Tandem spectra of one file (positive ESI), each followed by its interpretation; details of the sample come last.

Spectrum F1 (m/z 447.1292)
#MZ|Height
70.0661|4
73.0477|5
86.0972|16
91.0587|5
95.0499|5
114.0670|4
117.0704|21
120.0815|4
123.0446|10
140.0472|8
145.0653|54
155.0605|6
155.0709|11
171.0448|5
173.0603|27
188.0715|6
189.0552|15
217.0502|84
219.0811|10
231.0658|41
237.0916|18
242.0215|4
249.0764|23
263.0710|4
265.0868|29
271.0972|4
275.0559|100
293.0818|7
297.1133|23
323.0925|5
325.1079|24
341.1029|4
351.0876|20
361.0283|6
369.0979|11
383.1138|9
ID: Level 4: C22H22O10 | [M+H]+. It comes off at 642 s.
Fragment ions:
- m/z 95.0499 C6H7O+
- m/z 117.0704 C9H9+
- m/z 123.0446 C7H7O2+
- m/z 145.0653 C10H9O+
- m/z 155.0709 C8H11O3+
- m/z 171.0448 C11H7O2+
- m/z 173.0603 C11H9O2+
- m/z 189.0552 C11H9O3+
- m/z 217.0502 C12H9O4+
- m/z 219.0811 C16H11O+
- m/z 231.0658 C13H11O4+
- m/z 237.0916 C16H13O2+
- m/z 249.0764 C13H13O5+ (C9H10O5 lost)
- m/z 263.0710 C17H11O3+ (C5H12O7 lost)
- m/z 265.0868 C17H13O3+ (C5H10O7 lost)
- m/z 271.0972 C16H15O4+ (C6H8O6 lost)
- m/z 275.0559 C14H11O6+ (C8H12O4 lost)
- m/z 293.0818 C18H13O4+ (C4H10O6 lost)
- m/z 297.1133 C18H17O4+ (C4H6O6 lost)
- m/z 323.0925 C19H15O5+ (C3H8O5 lost)
- m/z 325.1079 C19H17O5+ (C3H6O5 lost)
- m/z 341.1029 C19H17O6+ (C3H6O4 lost)
- m/z 351.0876 C20H15O6+ (C2H8O4 lost)
- m/z 369.0979 C20H17O7+ (C2H6O3 lost)
- m/z 383.1138 C21H19O7+ (CH2O2 + H2O lost)

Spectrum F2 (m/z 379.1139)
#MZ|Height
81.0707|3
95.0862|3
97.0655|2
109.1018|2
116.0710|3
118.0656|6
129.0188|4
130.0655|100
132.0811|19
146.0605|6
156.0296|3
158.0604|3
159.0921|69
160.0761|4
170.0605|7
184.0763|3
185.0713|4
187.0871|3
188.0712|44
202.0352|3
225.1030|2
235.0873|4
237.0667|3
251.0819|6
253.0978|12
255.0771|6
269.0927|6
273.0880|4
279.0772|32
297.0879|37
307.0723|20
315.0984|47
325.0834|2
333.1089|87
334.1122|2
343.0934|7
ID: Likely formula C17H18N2O8 ([M+H]+, ion C17H19N2O8+). Class: Carboxylic acids and derivatives. It comes off at 641 s.
Candidates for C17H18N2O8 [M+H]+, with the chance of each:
- NC(Cc1c[nH]c2ccccc12)C(=O)OC(=O)CC(O)(CC(=O)O)C(=O)O 0.07
- O=C(O)CC(O)(CC(=O)O)C(=O)NC(Cc1c[nH]c2ccccc12)C(=O)O (in silico) 0.06
- O=C(O)CC(O)(CC(=O)NC(Cc1c[nH]c2ccccc12)C(=O)O)C(=O)O (in silico) 0.04
- other 0.83
Fragment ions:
- m/z 118.0656 C8H8N+
- m/z 130.0655 C9H8N+
- m/z 132.0811 C9H10N+
- m/z 146.0605 C9H8NO+
- m/z 159.0921 C10H11N2+
- m/z 160.0761 C10H10NO+
- m/z 170.0605 C11H8NO+
- m/z 188.0712 C11H10NO2+ (C6H9NO6 lost)
- m/z 251.0819 C15H11N2O2+ (C2H8O6 lost)
- m/z 253.0978 C15H13N2O2+ (C2H6O6 lost)
- m/z 255.0771 C14H11N2O3+ (C3H8O5 lost)
- m/z 269.0927 C15H13N2O3+ (C2H6O5 lost)
- m/z 279.0772 C16H11N2O3+ (CH8O5 lost)
- m/z 297.0879 C16H13N2O4+ (CH6O4 lost)
- m/z 307.0723 C17H11N2O4+ (H8O4 lost)
- m/z 315.0984 C16H15N2O5+ (CH2O2 + H2O lost)
- m/z 333.1089 C16H17N2O6+ (CH2O2 lost)
- m/z 343.0934 C17H15N2O6+ (2 H2O lost)

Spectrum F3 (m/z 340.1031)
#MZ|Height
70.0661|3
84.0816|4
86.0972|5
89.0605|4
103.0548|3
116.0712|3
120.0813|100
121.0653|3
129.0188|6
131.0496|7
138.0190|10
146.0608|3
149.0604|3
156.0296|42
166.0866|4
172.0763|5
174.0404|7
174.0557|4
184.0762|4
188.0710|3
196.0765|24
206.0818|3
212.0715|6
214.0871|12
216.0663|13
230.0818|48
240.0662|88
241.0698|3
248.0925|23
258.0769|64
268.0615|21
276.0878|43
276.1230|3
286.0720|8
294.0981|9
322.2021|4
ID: The ion is C15H18NO8+. Class: Carboxylic acids and derivatives. It comes off at 625 s.
Fragment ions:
- m/z 86.0972 C5H12N+
- m/z 120.0813 C8H10N+
- m/z 129.0188 C5H5O4+
- m/z 131.0496 C9H7O+
- m/z 138.0190 C6H4NO3+
- m/z 156.0296 C6H6NO4+ (C9H12O4 lost)
- m/z 172.0763 C11H10NO+ (C4H8O7 lost)
- m/z 174.0404 C6H8NO5+ (C9H10O3 lost)
- m/z 196.0765 C13H10NO+ (C2H8O7 lost)
- m/z 212.0715 C13H10NO2+ (C2H8O6 lost)
- m/z 214.0871 C13H12NO2+ (C2H6O6 lost)
- m/z 216.0663 C12H10NO3+ (C3H8O5 lost)
- m/z 230.0818 C13H12NO3+ (C2H6O5 lost)
- m/z 240.0662 C14H10NO3+ (CH8O5 lost)
- m/z 248.0925 C13H14NO4+ (C2H4O4 lost)
- m/z 258.0769 C14H12NO4+ (CH6O4 lost)
- m/z 268.0615 C15H10NO4+ (H8O4 lost)
- m/z 276.0878 C14H14NO5+ (CH2O2 + H2O lost)
- m/z 286.0720 C15H12NO5+ (3 H2O lost)
- m/z 294.0981 C14H16NO6+ (CH2O2 lost)

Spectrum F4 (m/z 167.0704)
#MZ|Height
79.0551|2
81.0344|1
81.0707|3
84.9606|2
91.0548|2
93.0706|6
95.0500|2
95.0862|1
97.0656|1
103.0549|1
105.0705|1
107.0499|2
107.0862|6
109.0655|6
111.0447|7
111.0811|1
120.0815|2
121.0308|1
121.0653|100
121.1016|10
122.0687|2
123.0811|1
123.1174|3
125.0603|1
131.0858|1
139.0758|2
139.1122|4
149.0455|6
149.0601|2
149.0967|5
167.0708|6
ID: Level 3: related to the [M+H-H2O]+ ion of 3,4-dihydroxyphenylglycol, OCC(O)c1ccc(O)c(O)c1, with +CH2 (+14.0157 Da). Ion formula C9H11O3+. The scaffold is a hypothesis. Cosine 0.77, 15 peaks. It comes off at 648 s.
Fragment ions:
- m/z 79.0551 C6H7+ (C3H4O3 lost)
- m/z 81.0707 C6H9+ (C3H2O3 lost)
- m/z 93.0706 C7H9+ (C2H2O3 lost)
- m/z 95.0500 C6H7O+ (C3H4O2 lost)
- m/z 95.0862 C7H11+ (C2O3 lost)
- m/z 97.0656 C6H9O+ (C3H2O2 lost)
- m/z 107.0499 C7H7O+ (C2H4O2 lost)
- m/z 109.0655 C7H9O+ (C2H2O2 lost)
- m/z 111.0447 C6H7O2+ (C3H4O lost)
- m/z 111.0811 C7H11O+ (C2O2 lost)
- m/z 121.0653 C8H9O+ (CH2O2 lost)
- m/z 125.0603 C7H9O2+ (C2H2O lost)
- m/z 139.0758 C8H11O2+ (CO lost)
- m/z 149.0601 C9H9O2+ (H2O lost)
- m/z 167.0708 C9H11O3+ precursor

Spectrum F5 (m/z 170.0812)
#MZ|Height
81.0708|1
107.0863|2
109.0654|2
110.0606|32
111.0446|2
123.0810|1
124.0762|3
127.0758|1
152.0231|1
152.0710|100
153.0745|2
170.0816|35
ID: The ion is C8H12NO3+. It comes off at 617 s.
Fragment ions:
- m/z 110.0606 C6H8NO+ (C2H4O2 lost)
- m/z 152.0710 C8H10NO2+ (H2O lost)
- m/z 170.0816 C8H12NO3+ precursor

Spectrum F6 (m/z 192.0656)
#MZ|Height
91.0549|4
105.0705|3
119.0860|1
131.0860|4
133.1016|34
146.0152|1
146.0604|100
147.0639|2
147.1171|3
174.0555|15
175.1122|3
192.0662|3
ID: Likely formula C10H9NO3 ([M+H]+, ion C10H10NO3+). It comes off at 619 s.
Candidates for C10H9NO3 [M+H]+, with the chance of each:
- 5-hydroxyindole-3-acetic acid, O=C(O)Cc1c[nH]c2ccc(O)cc12 0.43
- (2-oxo-2,3-dihydro-1H-indol-3-yl)acetic acid, O=C(O)CC1C(O)=Nc2ccccc21 0.12
- other 0.45
Fragment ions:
- m/z 91.0549 C7H7+ (C3H3NO3 lost)
- m/z 146.0604 C9H8NO+ (CH2O2 lost)
- m/z 174.0555 C10H8NO2+ (H2O lost)
- m/z 192.0662 C10H10NO3+ precursor

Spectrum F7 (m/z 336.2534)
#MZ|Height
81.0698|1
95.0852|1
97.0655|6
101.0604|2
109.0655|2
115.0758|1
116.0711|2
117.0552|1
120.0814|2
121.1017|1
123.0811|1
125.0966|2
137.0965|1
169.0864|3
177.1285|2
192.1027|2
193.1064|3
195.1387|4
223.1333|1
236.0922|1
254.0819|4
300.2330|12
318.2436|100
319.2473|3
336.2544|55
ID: Likely formula C20H33NO3 ([M+H]+, ion C20H34NO3+). It comes off at 633 s.
Fragment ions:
- m/z 97.0655 C6H9O+
- m/z 300.2330 C20H30NO+ (2 H2O lost)
- m/z 318.2436 C20H32NO2+ (H2O lost)
- m/z 336.2544 C20H34NO3+ precursor

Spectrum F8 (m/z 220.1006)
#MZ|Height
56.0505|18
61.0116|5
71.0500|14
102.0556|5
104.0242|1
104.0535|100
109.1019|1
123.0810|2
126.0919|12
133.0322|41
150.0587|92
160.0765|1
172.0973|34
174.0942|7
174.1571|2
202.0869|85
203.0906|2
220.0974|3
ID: Likely formula C9H17NO3S ([M+H]+, ion C9H18NO3S+). Class: Carboxylic acids and derivatives. It comes off at 648 s.
Candidates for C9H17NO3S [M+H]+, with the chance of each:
- Met-C4:0, CCCC(=O)NC(CCSC)C(=O)O 0.19
- other 0.81
Fragment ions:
- m/z 56.0505 C3H6N+ (C6H12O3S lost)
- m/z 61.0116 C2H5S+ (C7H13NO3 lost)
- m/z 71.0500 C4H7O+ (C5H11NO2S lost)
- m/z 102.0556 C4H8NO2+ (C5H10OS lost)
- m/z 104.0535 C4H10NS+ (C5H8O3 lost)
- m/z 126.0919 C7H12NO+ (C2H6O2S lost)
- m/z 133.0322 C5H9O2S+ (C4H9NO lost)
- m/z 150.0587 C5H12NO2S+ (C4H6O lost)
- m/z 172.0973 C8H14NO3+ (CH4S lost)

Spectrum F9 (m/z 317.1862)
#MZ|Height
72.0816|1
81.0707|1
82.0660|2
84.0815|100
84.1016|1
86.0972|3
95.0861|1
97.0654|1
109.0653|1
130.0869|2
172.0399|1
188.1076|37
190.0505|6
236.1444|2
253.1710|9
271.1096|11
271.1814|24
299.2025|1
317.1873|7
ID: C18H25N2O3+ fits the precursor and fragments; [M+H]+ of C18H24N2O3. Structure not assigned. It comes off at 633 s.
Fragment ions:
- m/z 84.0815 C5H10N+
- m/z 188.1076 C12H14NO+ (C6H11NO2 lost)
- m/z 190.0505 C10H8NO3+ (C8H17N lost)
- m/z 253.1710 C17H21N2+ (CH2O2 + H2O lost)
- m/z 271.1814 C17H23N2O+ (CH2O2 lost)
- m/z 317.1873 C18H25N2O3+ precursor

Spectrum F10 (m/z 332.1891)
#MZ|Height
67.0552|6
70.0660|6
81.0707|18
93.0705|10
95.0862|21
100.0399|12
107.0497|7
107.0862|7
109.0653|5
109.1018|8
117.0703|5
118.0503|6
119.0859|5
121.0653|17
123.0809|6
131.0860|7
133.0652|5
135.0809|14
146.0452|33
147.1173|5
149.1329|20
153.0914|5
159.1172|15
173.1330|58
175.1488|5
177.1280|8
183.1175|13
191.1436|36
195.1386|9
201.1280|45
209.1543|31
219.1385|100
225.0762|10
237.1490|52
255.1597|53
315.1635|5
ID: The ion is C16H30NO4S+. It comes off at 622 s.
Fragment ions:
- m/z 67.0552 C5H7+
- m/z 81.0707 C6H9+
- m/z 93.0705 C7H9+
- m/z 95.0862 C7H11+
- m/z 107.0497 C7H7O+
- m/z 107.0862 C8H11+
- m/z 109.0653 C7H9O+
- m/z 109.1018 C8H13+
- m/z 117.0703 C9H9+
- m/z 119.0859 C9H11+
- m/z 121.0653 C8H9O+
- m/z 123.0809 C8H11O+
- m/z 131.0860 C10H11+
- m/z 133.0652 C9H9O+ (C7H21NO3S lost)
- m/z 135.0809 C9H11O+ (C7H19NO3S lost)
- m/z 147.1173 C11H15+ (C5H15NO4S lost)
- m/z 149.1329 C11H17+ (C5H13NO4S lost)
- m/z 153.0914 C9H13O2+ (C7H17NO2S lost)
- m/z 159.1172 C12H15+ (C4H15NO4S lost)
- m/z 173.1330 C13H17+ (C3H13NO4S lost)
- m/z 175.1488 C13H19+ (C3H11NO4S lost)
- m/z 177.1280 C12H17O+ (C4H13NO3S lost)
- m/z 183.1175 C14H15+ (C2H15NO4S lost)
- m/z 191.1436 C13H19O+ (C3H11NO3S lost)
- m/z 195.1386 C12H19O2+ (C4H11NO2S lost)
- m/z 201.1280 C14H17O+ (C2H13NO3S lost)
- m/z 209.1543 C13H21O2+ (C3H9NO2S lost)
- m/z 219.1385 C14H19O2+ (C2H11NO2S lost)
- m/z 237.1490 C14H21O3+ (C2H9NOS lost)
- m/z 255.1597 C14H23O4+ (C2H7NS lost)
- m/z 315.1635 C16H27O4S+ (NH3 lost)

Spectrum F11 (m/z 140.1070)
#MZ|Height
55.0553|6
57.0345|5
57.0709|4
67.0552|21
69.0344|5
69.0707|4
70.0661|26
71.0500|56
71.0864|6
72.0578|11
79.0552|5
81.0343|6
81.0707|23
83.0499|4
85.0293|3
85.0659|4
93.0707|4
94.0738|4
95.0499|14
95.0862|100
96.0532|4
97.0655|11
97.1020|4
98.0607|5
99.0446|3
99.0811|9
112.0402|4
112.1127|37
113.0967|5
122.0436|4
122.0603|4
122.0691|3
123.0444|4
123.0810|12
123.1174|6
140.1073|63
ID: The ion is C8H14NO+. It comes off at 631 s.
Fragment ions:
- m/z 55.0553 C4H7+ (C4H7NO lost)
- m/z 57.0345 C3H5O+ (C5H9N lost)
- m/z 57.0709 C4H9+ (C4H5NO lost)
- m/z 67.0552 C5H7+ (C3H7NO lost)
- m/z 69.0344 C4H5O+ (C4H9N lost)
- m/z 70.0661 C4H8N+ (C4H6O lost)
- m/z 71.0500 C4H7O+ (C4H7N lost)
- m/z 71.0864 C5H11+ (C3H3NO lost)
- m/z 79.0552 C6H7+ (C2H7NO lost)
- m/z 81.0343 C5H5O+ (C3H9N lost)
- m/z 81.0707 C6H9+ (C2H5NO lost)
- m/z 95.0499 C6H7O+ (C2H7N lost)
- m/z 95.0862 C7H11+ (CH3NO lost)
- m/z 97.0655 C6H9O+ (C2H5N lost)
- m/z 97.1020 C7H13+ (HNCO lost)
- m/z 98.0607 C5H8NO+ (C3H6 lost)
- m/z 99.0811 C6H11O+ (C2H3N lost)
- m/z 112.1127 C7H14N+ (CO lost)
- m/z 113.0967 C7H13O+ (HCN lost)
- m/z 123.0810 C8H11O+ (NH3 lost)
- m/z 140.1073 C8H14NO+ precursor

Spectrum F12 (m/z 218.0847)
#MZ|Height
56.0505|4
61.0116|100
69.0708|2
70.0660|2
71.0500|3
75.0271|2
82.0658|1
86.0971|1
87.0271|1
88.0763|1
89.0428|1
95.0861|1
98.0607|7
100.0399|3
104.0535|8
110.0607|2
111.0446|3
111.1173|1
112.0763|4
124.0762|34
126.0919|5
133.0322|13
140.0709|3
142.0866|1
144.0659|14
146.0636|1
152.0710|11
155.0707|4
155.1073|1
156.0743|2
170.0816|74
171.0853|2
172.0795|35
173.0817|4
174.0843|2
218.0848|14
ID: Likely formula C9H15NO3S ([M+H]+, ion C9H16NO3S+). It comes off at 631 s.
Fragment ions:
- m/z 56.0505 C3H6N+ (C6H10O3S lost)
- m/z 61.0116 C2H5S+ (C7H11NO3 lost)
- m/z 98.0607 C5H8NO+ (C4H8O2S lost)
- m/z 104.0535 C4H10NS+ (C5H6O3 lost)
- m/z 124.0762 C7H10NO+ (C2H6O2S lost)
- m/z 126.0919 C7H12NO+ (C2H4O2S lost)
- m/z 133.0322 C5H9O2S+ (C4H7NO lost)
- m/z 144.0659 C6H10NO3+ (C3H6S lost)
- m/z 152.0710 C8H10NO2+ (CH6OS lost)
- m/z 155.0707 C8H11O3+ (CH5NS lost)
- m/z 170.0816 C8H12NO3+ (CH4S lost)
- m/z 172.0795 C8H14NOS+ (CH2O2 lost)
- m/z 218.0848 C9H16NO3S+ precursor

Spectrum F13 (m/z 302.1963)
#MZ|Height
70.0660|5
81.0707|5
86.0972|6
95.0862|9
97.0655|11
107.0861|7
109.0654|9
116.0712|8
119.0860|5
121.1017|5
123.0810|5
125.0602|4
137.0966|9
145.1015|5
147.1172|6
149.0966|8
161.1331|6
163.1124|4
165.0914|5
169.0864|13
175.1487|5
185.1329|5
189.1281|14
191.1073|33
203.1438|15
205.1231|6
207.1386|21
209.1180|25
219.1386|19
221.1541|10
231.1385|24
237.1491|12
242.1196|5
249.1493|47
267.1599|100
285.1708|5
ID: The ion is C15H28NO5+. It comes off at 632 s.
Fragment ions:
- m/z 81.0707 C6H9+
- m/z 95.0862 C7H11+
- m/z 97.0655 C6H9O+
- m/z 107.0861 C8H11+ (C7H17NO5 lost)
- m/z 109.0654 C7H9O+ (C8H19NO4 lost)
- m/z 119.0860 C9H11+ (C6H17NO5 lost)
- m/z 121.1017 C9H13+ (C6H15NO5 lost)
- m/z 123.0810 C8H11O+ (C7H17NO4 lost)
- m/z 125.0602 C7H9O2+ (C8H19NO3 lost)
- m/z 137.0966 C9H13O+ (C6H15NO4 lost)
- m/z 145.1015 C11H13+ (C4H15NO5 lost)
- m/z 147.1172 C11H15+ (C4H13NO5 lost)
- m/z 149.0966 C10H13O+ (C5H15NO4 lost)
- m/z 161.1331 C12H17+ (C3H11NO5 lost)
- m/z 163.1124 C11H15O+ (C4H13NO4 lost)
- m/z 165.0914 C10H13O2+ (C5H15NO3 lost)
- m/z 169.0864 C9H13O3+ (C6H15NO2 lost)
- m/z 175.1487 C13H19+ (C2H9NO5 lost)
- m/z 185.1329 C14H17+ (CH11NO5 lost)
- m/z 189.1281 C13H17O+ (C2H11NO4 lost)
- m/z 191.1073 C12H15O2+ (C3H13NO3 lost)
- m/z 203.1438 C14H19O+ (CH9NO4 lost)
- m/z 205.1231 C13H17O2+ (C2H11NO3 lost)
- m/z 207.1386 C13H19O2+ (C2H9NO3 lost)
- m/z 209.1180 C12H17O3+ (C3H11NO2 lost)
- m/z 219.1386 C14H19O2+ (CH9NO3 lost)
- m/z 221.1541 C14H21O2+ (CH7NO3 lost)
- m/z 231.1385 C15H19O2+ (H9NO3 lost)
- m/z 237.1491 C14H21O3+ (CH7NO2 lost)
- m/z 249.1493 C15H21O3+ (2 H2O + NH3 lost)
- m/z 267.1599 C15H23O4+ (H2O + NH3 lost)
- m/z 285.1708 C15H25O5+ (NH3 lost)

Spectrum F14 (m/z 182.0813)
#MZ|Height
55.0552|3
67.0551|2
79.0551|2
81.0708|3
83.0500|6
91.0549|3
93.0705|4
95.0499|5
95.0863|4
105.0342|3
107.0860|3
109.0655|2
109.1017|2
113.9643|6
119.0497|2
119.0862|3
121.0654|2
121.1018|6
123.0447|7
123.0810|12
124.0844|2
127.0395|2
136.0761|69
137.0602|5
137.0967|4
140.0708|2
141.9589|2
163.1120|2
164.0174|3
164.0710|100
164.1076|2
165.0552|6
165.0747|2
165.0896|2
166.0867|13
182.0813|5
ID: The ion is C9H12NO3+. It comes off at 632 s.
Fragment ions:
- m/z 83.0500 C5H7O+ (C4H5NO2 lost)
- m/z 93.0705 C7H9+ (C2H3NO3 lost)
- m/z 95.0499 C6H7O+ (C3H5NO2 lost)
- m/z 95.0863 C7H11+ (C2HNO3 lost)
- m/z 123.0447 C7H7O2+ (C2H5NO lost)
- m/z 123.0810 C8H11O+ (CHNO2 lost)
- m/z 136.0761 C8H10NO+ (CH2O2 lost)
- m/z 137.0602 C8H9O2+ (CH3NO lost)
- m/z 164.0710 C9H10NO2+ (H2O lost)
- m/z 165.0552 C9H9O3+ (NH3 lost)
- m/z 182.0813 C9H12NO3+ precursor

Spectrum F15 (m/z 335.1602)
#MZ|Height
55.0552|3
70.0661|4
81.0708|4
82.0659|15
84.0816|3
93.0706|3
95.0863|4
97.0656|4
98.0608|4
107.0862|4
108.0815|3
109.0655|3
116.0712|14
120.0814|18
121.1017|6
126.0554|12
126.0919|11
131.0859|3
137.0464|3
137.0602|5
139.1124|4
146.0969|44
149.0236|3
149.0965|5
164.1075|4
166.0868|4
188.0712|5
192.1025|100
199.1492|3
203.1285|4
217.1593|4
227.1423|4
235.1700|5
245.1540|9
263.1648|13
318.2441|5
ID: Likely formula C17H22N2O5 ([M+H]+, ion C17H23N2O5+). Class: Carboxylic acids and derivatives. It comes off at 632 s.
Candidates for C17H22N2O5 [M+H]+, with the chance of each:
- CC(NC(Cc1ccccc1)C(=O)O)C(=O)N1CCCC1C(=O)O (in silico) 0.12
- other 0.88
Fragment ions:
- m/z 81.0708 C6H9+
- m/z 82.0659 C5H8N+
- m/z 116.0712 C5H10NO2+
- m/z 120.0814 C8H10N+
- m/z 121.1017 C9H13+
- m/z 126.0554 C6H8NO2+
- m/z 126.0919 C7H12NO+
- m/z 137.0602 C8H9O2+ (C9H14N2O3 lost)
- m/z 146.0969 C10H12N+ (C7H11NO5 lost)
- m/z 149.0965 C10H13O+ (C7H10N2O4 lost)
- m/z 166.0868 C9H12NO2+ (C8H11NO3 lost)
- m/z 188.0712 C11H10NO2+ (C6H13NO3 lost)
- m/z 192.1025 C11H14NO2+ (C6H9NO3 lost)
- m/z 235.1700 C15H23O2+ (C2N2O3 lost)
- m/z 245.1540 C16H21O2+ (CH2N2O3 lost)
- m/z 263.1648 C16H23O3+ (CN2O2 lost)

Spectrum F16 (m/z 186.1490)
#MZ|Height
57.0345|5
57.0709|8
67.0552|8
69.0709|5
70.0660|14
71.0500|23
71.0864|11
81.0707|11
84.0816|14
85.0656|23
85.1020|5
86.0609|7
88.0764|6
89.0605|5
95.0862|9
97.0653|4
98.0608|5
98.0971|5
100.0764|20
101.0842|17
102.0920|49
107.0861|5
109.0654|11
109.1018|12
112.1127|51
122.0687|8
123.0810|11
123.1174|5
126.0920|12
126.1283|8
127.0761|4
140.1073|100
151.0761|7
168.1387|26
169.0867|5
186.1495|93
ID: The ion is C10H20NO2+. It comes off at 642 s.
Fragment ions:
- m/z 57.0345 C3H5O+ (C7H15NO lost)
- m/z 57.0709 C4H9+ (C6H11NO2 lost)
- m/z 67.0552 C5H7+ (C5H13NO2 lost)
- m/z 69.0709 C5H9+ (C5H11NO2 lost)
- m/z 71.0500 C4H7O+ (C6H13NO lost)
- m/z 71.0864 C5H11+ (C5H9NO2 lost)
- m/z 81.0707 C6H9+ (C4H11NO2 lost)
- m/z 85.0656 C5H9O+ (C5H11NO lost)
- m/z 85.1020 C6H13+ (C4H7NO2 lost)
- m/z 95.0862 C7H11+ (C3H9NO2 lost)
- m/z 97.0653 C6H9O+ (C4H11NO lost)
- m/z 107.0861 C8H11+ (C2H9NO2 lost)
- m/z 109.0654 C7H9O+ (C3H11NO lost)
- m/z 109.1018 C8H13+ (C2H7NO2 lost)
- m/z 123.0810 C8H11O+ (C2H9NO lost)
- m/z 123.1174 C9H15+ (CH5NO2 lost)
- m/z 127.0761 C7H11O2+ (C3H9N lost)
- m/z 168.1387 C10H18NO+ (H2O lost)
- m/z 186.1495 C10H20NO2+ precursor

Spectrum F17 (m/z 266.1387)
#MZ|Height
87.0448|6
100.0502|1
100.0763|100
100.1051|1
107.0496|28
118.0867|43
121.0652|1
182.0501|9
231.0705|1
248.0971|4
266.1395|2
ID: The ion is C14H20NO4+. It comes off at 628 s.
Fragment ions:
- m/z 87.0448 C4H7O2+ (C10H13NO2 lost)
- m/z 100.0763 C5H10NO+ (C9H10O3 lost)
- m/z 107.0496 C7H7O+ (C7H13NO3 lost)
- m/z 118.0867 C5H12NO2+ (C9H8O2 lost)
- m/z 266.1395 C14H20NO4+ precursor

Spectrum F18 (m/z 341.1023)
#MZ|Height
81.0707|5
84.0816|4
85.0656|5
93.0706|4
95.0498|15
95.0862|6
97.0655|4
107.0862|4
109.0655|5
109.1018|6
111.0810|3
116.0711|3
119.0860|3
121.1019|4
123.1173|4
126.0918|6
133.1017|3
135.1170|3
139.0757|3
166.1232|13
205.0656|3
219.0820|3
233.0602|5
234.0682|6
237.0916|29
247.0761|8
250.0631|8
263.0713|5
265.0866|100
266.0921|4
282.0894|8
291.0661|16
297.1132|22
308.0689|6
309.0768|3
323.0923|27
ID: Likely formula C19H16O6 ([M+H]+, ion C19H17O6+). It comes off at 648 s.
Fragment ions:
- m/z 81.0707 C6H9+
- m/z 85.0656 C5H9O+
- m/z 93.0706 C7H9+
- m/z 95.0498 C6H7O+
- m/z 95.0862 C7H11+
- m/z 107.0862 C8H11+
- m/z 109.0655 C7H9O+
- m/z 233.0602 C16H9O2+ (C3H8O4 lost)
- m/z 237.0916 C16H13O2+ (C3H4O4 lost)
- m/z 247.0761 C17H11O2+ (C2H6O4 lost)
- m/z 263.0713 C17H11O3+ (C2H6O3 lost)
- m/z 265.0866 C17H13O3+ (C2H4O3 lost)
- m/z 291.0661 C18H11O4+ (CH6O2 lost)
- m/z 297.1132 C18H17O4+ (CO2 lost)
- m/z 323.0923 C19H15O5+ (H2O lost)

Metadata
Source: Mus musculus
Instrument: Q-Exactive
Study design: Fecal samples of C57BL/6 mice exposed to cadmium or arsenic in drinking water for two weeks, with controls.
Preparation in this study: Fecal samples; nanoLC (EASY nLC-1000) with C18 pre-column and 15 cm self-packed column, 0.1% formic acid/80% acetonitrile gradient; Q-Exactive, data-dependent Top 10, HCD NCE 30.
Sample: material: feces; method: nanoLC Q-Exactive positive DDA; medium: drinking water; strain: C57BL/6; time: 2 weeks exposure
Title: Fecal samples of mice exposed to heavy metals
